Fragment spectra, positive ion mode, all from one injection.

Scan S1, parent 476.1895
112.0763 4
130.0657 7 C9H8N+
133.1007 4
135.0441 3
135.1184 3
141.0181 6 C6H5O4+
145.1003 3
147.1181 4
161.1321 5 C12H17+
171.1178 3
187.1495 6
189.1633 4
201.1272 4 C14H17O+
201.1623 3
203.0683 3
203.1425 4
221.1526 4
245.1523 4
247.1706 4
249.1858 3
277.1418 4
297.1677 10
298.1523 5
299.1839 10 C16H27O5+
300.1575 100 C16H23NNaO3+
301.1604 15
304.1556 6
476.1865 17 C22H31NNaO9+ (precursor)
Likely formula C22H31NO9 ([M+Na]+, ion C22H31NNaO9+). Class: Organooxygen compounds. Another ion of the same compound would help confirm this. Estimated probability 0.92. Retention 232 s.

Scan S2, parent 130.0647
77.0393 17 C6H5+ (loss of C3H3N)
78.0426 5
81.0342 11
91.0531 5 C7H7+ (loss of C2HN)
102.0454 5 C8H6+•
103.0537 45 C8H7+ (loss of HCN)
104.0568 7
105.0456 16
115.0528 4
128.0506 12
130.0647 100 C9H8N+ (precursor)
Ion formula C9H8N+; adduct and structure open. Estimated probability 1.00. Retention 233 s.

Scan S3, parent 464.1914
133.1005 3
137.0595 15 C8H9O2+
152.1061 6 C9H14NO+
171.0455 3
175.0746 3
193.1209 4 C12H17O2+
203.0702 100 C12H11O3+
204.0733 15
288.1591 79 C17H22NO3+
289.1629 15
464.1906 5 C23H30NO9+ (precursor)
Likely formula C23H29NO9 ([M+H]+, ion C23H30NO9+). Class: Organooxygen compounds. Estimated probability 0.96. Retention 235 s.
Candidates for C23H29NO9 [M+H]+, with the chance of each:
COc1cc(C=CC=CC(=O)N2CCCCC2)ccc1OC1OC(C(=O)O)C(O)C(O)C1O (in silico): 0.21
COc1ccc(C=CC=CC(=O)N2CCCCC2)cc1OC1OC(C(=O)O)C(O)C(O)C1O (in silico): 0.03
not listed: 0.76

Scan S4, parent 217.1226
91.0535 13 C7H7+
115.0538 47 C9H7+
116.0599 5
117.0694 4
142.0782 3
145.0650 100 C10H9O+ (loss of C4H8O)
Ion formula C14H17O2+; adduct and structure open. Estimated probability 0.99. Retention 238 s.

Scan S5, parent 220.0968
91.0538 14 C7H7+
115.0541 43 C9H7+
116.0595 6
117.0691 5 C9H9+
145.0647 100 C10H9O+ (loss of C2H5NO2)
146.0691 7
Ion formula C12H14NO3+; adduct and structure open. Estimated probability 1.00. Retention 239 s.

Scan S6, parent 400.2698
79.0527 6
81.0718 6
85.0280 14 C4H5O2+
91.0545 9 C7H7+
93.0685 10
95.0835 13
97.0641 18 C6H9O+
105.0702 23 C8H9+
107.0854 8 C8H11+
109.0999 6
115.0733 6
117.0709 6
119.0850 19 C9H11+
121.1011 61 C9H13+
131.0862 7 C10H11+
133.1006 25 C10H13+
134.1051 6
135.1165 16 C10H15+
144.1004 13
145.1023 7
147.0784 7
147.1162 5 C11H15+
149.1329 7 C11H17+
159.1164 7 C12H15+
161.1326 98 C12H17+
162.1348 17
177.1677 6
179.1436 19 C12H19O+
197.1539 24 C12H21O2+
203.1079 7
217.1221 12 C14H17O2+
221.1533 10 C14H21O2+
245.1156 15
277.1417 25
398.2513 7
400.2697 100 C21H38NO6+ (precursor)
Ion formula C21H38NO6+; adduct and structure open. Estimated probability 0.99. Retention 239 s.

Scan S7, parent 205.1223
91.0539 29 C7H7+
103.0537 5 C8H7+
104.0617 6
105.0695 10 C8H9+
107.0488 82 C7H7O+ (loss of C6H10O)
108.0529 4
115.0541 19 C9H7+ (loss of C4H10O2)
116.0601 4
117.0694 100 C9H9+ (loss of C4H8O2)
118.0758 18
119.0851 15 C9H11+ (loss of C4H6O2)
128.0622 4
129.0692 11 C10H9+ (loss of C3H8O2)
130.0767 5
131.0852 21 C10H11+ (loss of C3H6O2)
135.0798 3
144.0929 3
145.0647 4 C10H9O+ (loss of C3H8O)
159.1165 36 C12H15+ (loss of CH2O2)
160.1205 4
163.0751 27 C10H11O2+ (loss of C3H6)
177.0899 4
Ion formula C13H17O2+; adduct and structure open. Class: Phenylpropanoic acids. Estimated probability 1.00. Retention 241 s.

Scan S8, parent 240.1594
85.0280 3
91.0544 5 C7H7+
107.0487 37 C7H7O+
117.0698 26 C9H9+
118.0753 4
119.0846 17 C9H11+
131.0851 12 C10H11+
159.1164 70 C12H15+ (loss of CH7NO3)
160.1197 9
163.0754 100 C10H11O2+ (loss of C3H11NO)
164.0778 9
177.0912 11
205.1218 18 C13H17O2+ (loss of H2O + NH3)
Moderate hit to 2-Hydroxyibuprofen, c1cc(CC(C)(C)O)ccc1C(C)C(=O)O; C13H18O3 as [M+NH4]+. The formula is firmer than the structure. Compound class: Phenylpropanoids and polyketides > Phenylpropanoic acids. Retention 241 s.

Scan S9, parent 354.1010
86.0963 4 C5H12N+
112.0759 6 C6H10NO+
115.0537 4 C9H7+
123.0436 14 C7H7O2+
133.0647 6 C9H9O+
137.0829 4
143.0487 6 C10H7O+
147.0439 9 C9H7O2+
151.0990 6
152.1070 10 C9H14NO+
161.0597 18 C10H9O2+
162.0643 4
171.0442 9 C11H7O2+
189.0542 100 C11H9O3+
190.0584 12
274.1435 67 C16H20NO3+ (loss of SO3)
275.1475 10
354.0996 5 C16H20NO6S+ (precursor)
Likely formula C16H19NO6S ([M+H]+, ion C16H20NO6S+). Estimated probability 1.00. Retention 242 s.
Candidates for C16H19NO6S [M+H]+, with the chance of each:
O=C(C=CC=Cc1ccc(O)c(OS(=O)(=O)O)c1)N1CCCCC1 (in silico): 0.08
O=C(C=CC=Cc1ccc(OS(=O)(=O)O)c(O)c1)N1CCCCC1 (in silico): 0.07
not listed: 0.85

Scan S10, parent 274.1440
79.0537 6 C6H7+
81.0702 3
91.0537 5 C7H7+
105.0686 12
107.0846 7 C8H11+
115.0542 26 C9H7+
117.0701 6 C9H9+
119.0482 4
119.0864 3
121.1010 5 C9H13+
123.0439 23 C7H7O2+
131.0844 6 C10H11+
133.0647 14 C9H9O+
133.1005 6 C10H13+
143.0490 25 C10H7O+
143.0865 6
144.0793 3
145.1002 5 C11H13+
147.0437 27 C9H7O2+
147.1150 3
149.0948 3
151.1028 5
152.1061 8 C9H14NO+
158.1053 3
159.0780 4
159.1151 5
161.0598 17 C10H9O2+
171.0444 14 C11H7O2+
173.1329 4
183.1107 4
189.0545 100 C11H9O3+ (loss of C5H11N)
190.0590 6
199.1112 4
201.1269 6 C14H17O+ (loss of C2H3NO2)
219.1387 5
274.1440 17 C16H20NO3+ (precursor)
Ion formula C16H20NO3+; adduct and structure open. Estimated probability 1.00. Co-elutes with S9, which gives this ion as a fragment: possibly formed in the source. Retention 244 s.

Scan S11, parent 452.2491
85.1018 4 C6H13+
93.0698 9 C7H9+
95.0861 11 C7H11+
99.0806 11 C6H11O+
107.0853 9 C8H11+
109.1011 10 C8H13+
113.0957 24 C7H13O+
121.1009 16 C9H13+
123.0803 9 C8H11O+
131.0851 5 C10H11+
133.1016 7 C10H13+
135.0802 8 C9H11O+
135.1168 7 C10H15+
139.0749 6 C8H11O2+
139.1117 48 C9H15O+
141.0181 32 C6H5O4+
145.1000 8 C11H13+
149.0959 13 C10H13O+
151.1124 8 C10H15O+
153.0909 5 C9H13O2+
161.1318 6 C12H17+
163.1486 20 C12H19+
165.0906 7 C10H13O2+
167.1059 6 C10H15O2+
177.1641 13 C13H21+
187.1470 19 C14H19+
191.1063 5 C12H15O2+
195.1738 9 C13H23O+
205.1584 47 C14H21O+
206.1618 6
223.1692 100 C14H23O2+
224.1728 14
241.1801 11 C14H25O3+
274.1439 8
276.1591 15
281.1725 19
Likely formula C20H34O10 ([M+NH4]+, ion C20H38NO10+). Estimated probability 0.95. Retention 245 s.

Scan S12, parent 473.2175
117.0702 3
145.1009 25 C11H13+
163.0750 26 C10H11O2+
164.0787 3
165.0906 23 C10H13O2+
173.0954 7 C12H13O+
191.1065 100 C12H15O2+
192.1100 14
219.1012 43 C13H15O3+
220.1051 8
259.0940 3
Ion formula C26H33O8+; adduct and structure open. Class: Phenylpropanoic acids. Estimated probability 0.98. Retention 247 s.

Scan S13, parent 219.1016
91.0543 11 C7H7+
105.0695 14 C8H9+
107.0488 19 C7H7O+
115.0540 13 C9H7+
116.0618 4
117.0694 56 C9H9+
118.0751 8
119.0837 12
128.0603 15
129.0683 19
130.0761 10
131.0479 12 C9H7O+ (loss of C4H8O2)
131.0850 12 C10H11+ (loss of C3H4O3)
141.0708 5
143.0859 12 C11H11+ (loss of C2H4O3)
145.0649 9 C10H9O+ (loss of C3H6O2)
145.1010 63 C11H13+ (loss of C2H2O3)
146.0720 19 C10H10O+•
146.1036 5
148.0774 4
153.0697 21 C12H9+ (loss of CH6O3)
154.0766 12 C12H10+•
155.0624 4
155.0853 100 C12H11+ (loss of CH2O2 + H2O)
156.0890 15
158.0724 26 C11H10O+•
159.0774 7
161.0984 3
163.0751 36 C10H11O2+ (loss of C3H4O)
173.0958 93 C12H13O+ (loss of CH2O2)
174.1000 15
191.1069 8 C12H15O2+ (loss of CO)
219.1014 14 C13H15O3+ (precursor)
Ion formula C13H15O3+; adduct and structure open. Estimated probability 1.00. May be an in-source fragment of S12. Retention 247 s.

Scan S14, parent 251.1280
79.0560 6
81.0691 9 C6H9+
85.0280 33 C4H5O2+
91.0552 6
93.0694 6 C7H9+
95.0502 5
105.0710 10
107.0514 4
107.0859 4 C8H11+
109.0635 12
117.0702 5 C9H9+
119.0859 4
121.0639 4
121.1017 7 C9H13+
128.0632 6
129.0684 7
131.0846 6 C10H11+
133.1008 6 C10H13+
135.0820 8
137.0591 100 C8H9O2+
138.0633 7
143.0843 5 C11H11+
147.0807 5 C10H11O+
149.0255 4
149.0610 6
157.1019 6
159.0815 4
161.0953 7 C11H13O+ (loss of C3H6O3)
163.0380 16 C9H7O3+ (loss of C5H12O)
163.0745 5 C10H11O2+ (loss of C4H8O2)
173.1329 5 C13H17+ (loss of CH2O4)
175.1126 4
189.0905 24 C12H13O2+ (loss of C2H6O2)
191.1068 8 C12H15O2+ (loss of C2H4O2)
207.1384 11 C13H19O2+ (loss of CO2)
215.1034 5
Ion formula C14H19O4+; adduct and structure open. Estimated probability 0.99. Retention 250 s.

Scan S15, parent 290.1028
115.0542 48 C9H7+
116.0571 4
143.0492 41 C10H7O+
144.0525 4
159.0435 9 C10H7O2+
171.0443 36 C11H7O2+
172.0480 3
173.0604 11
201.0545 100 C12H9O3+ (loss of C3H7NO2)
202.0575 11
Ion formula C15H16NO5+; adduct and structure open. Class: Carboxylic acids and derivatives. Estimated probability 0.97. Retention 253 s.

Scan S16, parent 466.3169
107.0859 11 C8H11+
119.0852 10 C9H11+
131.0852 11 C10H11+
133.1014 15 C10H13+
135.1168 10 C10H15+
145.1004 16 C11H13+
147.1155 19 C11H15+
157.1010 18 C12H13+
158.0815 23 C7H12NO3+ from *C(C)CCC(=O)NCC(=O)O
159.1174 28 C12H15+
161.1314 19 C12H17+
171.1167 11 C13H15+
175.1490 11
183.1164 12 C14H15+
185.1322 12 C14H17+
187.1476 14 C14H19+
199.1482 29 C15H19+
209.1320 44 C16H17+
211.1479 24 C16H19+
213.1643 29 C16H21+
223.1476 13 C17H19+
225.1632 13 C17H21+
227.1432 54 C16H19O+
227.1806 21
229.1587 18 C16H21O+
237.1643 12 C18H21+
263.1791 10
295.2041 11
319.2419 54 C24H31+
320.2465 18
337.2530 100 C24H33O+
338.2556 25
355.2612 11
412.2836 92 C26H38NO3+ (loss of 3 H2O)
413.2871 31
430.2961 19
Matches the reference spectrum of glycocholic acid. Formula C26H43NO6, ion [M+H]+, structure CC(CCC(=O)NCC(=O)O)C1CCC2C3C(O)CC4CC(O)CCC4(C)C3CC(O)C12C. Compound class: Steroids and steroid derivatives. Retention 254 s.

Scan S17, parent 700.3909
126.0548 19 C6H8NO2+
135.1169 7 C10H15+
138.0548 63 C7H8NO2+
139.0582 5
144.0656 16 C6H10NO3+
149.1323 4
161.1324 3
168.0656 41 C8H10NO3+
169.0684 4
175.1480 4
186.0761 47 C8H12NO4+
187.0794 4
189.1637 4
203.1796 4
204.0865 100 C8H14NO5+
205.0898 10
222.0969 7 C8H16NO6+
285.2578 33 C21H33+
286.2616 8
Ion formula C35H58NO13+; adduct and structure open. Class: Steroids and steroid derivatives. Estimated probability 0.92. Retention 260 s.

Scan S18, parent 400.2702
67.0549 5 C5H7+
69.0683 6
79.0542 5 C6H7+
81.0692 12 C6H9+
85.0285 16 C4H5O2+
91.0544 5 C7H7+
93.0704 12 C7H9+
95.0842 16
97.0648 9 C6H9O+
105.0693 10 C8H9+
107.0858 12 C8H11+
109.1011 11 C8H13+
119.0855 13 C9H11+
121.1001 14 C9H13+
123.0806 5 C8H11O+
131.0836 9
133.1020 11
135.0801 5 C9H11O+
135.1169 27 C10H15+
136.1185 7
144.1003 21
145.1027 7
149.1324 10 C11H17+
153.1275 23 C10H17O+
161.1318 38 C12H17+
162.1356 10
163.1477 7 C12H19+
167.1046 5
175.1467 6
179.1425 25 C12H19O+
191.1440 5
197.1557 10
239.1624 5
331.2094 13 C17H31O6+ (loss of C4H7N)
398.2546 8
400.2682 100 C21H38NO6+ (precursor)
acylcarnitine; CAR 14:2;O2; C21H37NO6; [M+H]+. The places of the oxygens and of any double bond are not determined. Retention 260 s.

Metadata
Source: Homo sapiens
Acquired on: maXis
This injection: clinical group: pregnant; method: C18 RP-UHPLC, positive, Bruker maXis Impact; material: urine; treatment: before probiotic supplement
Title: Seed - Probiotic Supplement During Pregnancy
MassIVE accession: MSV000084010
